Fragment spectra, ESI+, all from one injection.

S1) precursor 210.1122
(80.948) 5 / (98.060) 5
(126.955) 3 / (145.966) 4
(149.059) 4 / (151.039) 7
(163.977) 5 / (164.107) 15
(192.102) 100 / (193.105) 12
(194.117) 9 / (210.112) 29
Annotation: C11H16NO3+; most likely C11H15NO3 as [M+H]+. No structure assigned. Retention time: 0.3 min.
Peak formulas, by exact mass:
  98.060 = C5H8NO+
  151.039 = C8H7O3+
  164.107 = C10H14NO+
  192.102 = C11H14NO2+
  210.112 = C11H16NO3+ precursor
Ranked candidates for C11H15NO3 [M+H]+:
  12% C=CC1C(O)OC=C2C(=O)N(C)CCC21
  5% 1-methyl-2-oxo-1-azaspiro[4.5]dec-6-ene-9-carboxylic acid, CN1C(=O)CCC12C=CCC(C(=O)O)C2
  83% none of these

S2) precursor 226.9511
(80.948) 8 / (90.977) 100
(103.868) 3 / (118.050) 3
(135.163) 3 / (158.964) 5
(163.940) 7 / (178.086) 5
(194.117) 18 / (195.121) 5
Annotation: Unknown. Retention time: 0.4 min.

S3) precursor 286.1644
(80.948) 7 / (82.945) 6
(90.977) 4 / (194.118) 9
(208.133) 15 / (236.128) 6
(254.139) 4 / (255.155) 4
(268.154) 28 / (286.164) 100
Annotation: Ion formula probably C14H24NO5+. Retention time: 0.6 min.
Peak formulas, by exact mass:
  194.118 = C11H16NO2+
  208.133 = C12H18NO2+
  236.128 = C13H18NO3+
  254.139 = C13H20NO4+
  268.154 = C14H22NO4+
  286.164 = C14H24NO5+ precursor

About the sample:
Mass spectrometer: Q Exactive
Run type: pooled QC
Study: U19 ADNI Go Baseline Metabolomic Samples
